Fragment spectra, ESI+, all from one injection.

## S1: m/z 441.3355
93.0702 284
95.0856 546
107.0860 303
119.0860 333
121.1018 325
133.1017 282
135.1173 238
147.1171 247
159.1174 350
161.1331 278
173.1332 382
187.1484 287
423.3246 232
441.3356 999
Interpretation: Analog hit: Asiatic Acid | CC1CCC2(C(=O)O)CCC3(C)C(=CCC4C5(C)CC(O)C(O)C(C)(CO)C5CCC43C)C2C1C | [M+H-H2O]+ | delta -30.0106 | -CH2O. Ion formula C29H45O3+. The link is tentative. Elutes at 274 s.
Fragment ions: 441.3356 = C29H45O3+ (precursor) | 423.3246 = C29H43O2+ (H2O lost) | 187.1484 = C14H19+ | 173.1332 = C13H17+ | 161.1331 = C12H17+ | 159.1174 = C12H15+ | 147.1171 = C11H15+ | 135.1173 = C10H15+ | 133.1017 = C10H13+ | 121.1018 = C9H13+ | 119.0860 = C9H11+ | 107.0860 = C8H11+ | 95.0856 = C7H11+ | 93.0702 = C7H9+

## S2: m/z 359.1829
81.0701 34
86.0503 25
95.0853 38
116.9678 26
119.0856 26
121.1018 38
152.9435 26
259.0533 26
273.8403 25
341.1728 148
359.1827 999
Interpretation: The ion is C19H28NaO5+. (p = 0.91). Elutes at 297 s.
Fragment ions: 359.1827 = C19H28NaO5+ (precursor) | 341.1728 = C19H26NaO4+ (H2O lost) | 121.1018 = C9H13+ | 119.0856 = C9H11+ | 95.0853 = C7H11+ | 81.0701 = C6H9+

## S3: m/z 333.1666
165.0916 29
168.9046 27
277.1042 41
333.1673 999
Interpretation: The ion is C17H26NaO5+. (p = 0.92). Elutes at 312 s.
Fragment ions: 333.1673 = C17H26NaO5+ (precursor) | 277.1042 = C13H18NaO5+ (C4H8 lost) | 165.0916 = C10H13O2+

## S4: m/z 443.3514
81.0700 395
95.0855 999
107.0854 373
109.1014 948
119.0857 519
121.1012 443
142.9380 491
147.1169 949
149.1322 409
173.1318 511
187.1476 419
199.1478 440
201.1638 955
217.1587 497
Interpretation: Ion C29H47O3+, likely [M+H]+ of C29H46O3; structure open. (p = 0.82). Elutes at 315 s.
Fragment ions: 217.1587 = C15H21O+ | 201.1638 = C15H21+ | 199.1478 = C15H19+ | 187.1476 = C14H19+ | 173.1318 = C13H17+ | 149.1322 = C11H17+ | 147.1169 = C11H15+ | 121.1012 = C9H13+ | 119.0857 = C9H11+ | 109.1014 = C8H13+ | 107.0854 = C8H11+ | 95.0855 = C7H11+ | 81.0700 = C6H9+

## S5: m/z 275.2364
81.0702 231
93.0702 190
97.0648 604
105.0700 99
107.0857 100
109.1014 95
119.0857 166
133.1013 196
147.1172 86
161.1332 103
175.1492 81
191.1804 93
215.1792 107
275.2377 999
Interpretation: The ion is C19H31O+. (p = 1.00). Elutes at 319 s.
Candidates for C19H30O [M+H]+, with the chance of each: 0.30 Androstenol, CC12C=CCC1C1CCC3CC(O)CCC3(C)C1CC2 | 0.11 CC12CCC3C(CCC4CCCCC43C)C1CC(=O)C2 | 0.08 CC12CCC3C(CCC4CCCCC43C)C1CC=C2O | 0.03 CC12CCCC1C1CCC3CCC(=O)CC3(C)C1CC2 | 0.48 something else
Fragment ions: 275.2377 = C19H31O+ (precursor) | 215.1792 = C16H23+ (C3H8O lost) | 191.1804 = C14H23+ (C5H8O lost) | 161.1332 = C12H17+ | 147.1172 = C11H15+ | 133.1013 = C10H13+ | 119.0857 = C9H11+ | 109.1014 = C8H13+ | 107.0857 = C8H11+ | 105.0700 = C8H9+ | 97.0648 = C6H9O+ | 93.0702 = C7H9+ | 81.0702 = C6H9+

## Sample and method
Organism: Rattus
Acquired on: Q Exactive
Preparation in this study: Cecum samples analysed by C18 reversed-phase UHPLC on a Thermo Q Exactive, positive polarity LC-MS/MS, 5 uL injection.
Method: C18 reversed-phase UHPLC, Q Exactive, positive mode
Material: cecum
Data set: SEED - Rat Cecum
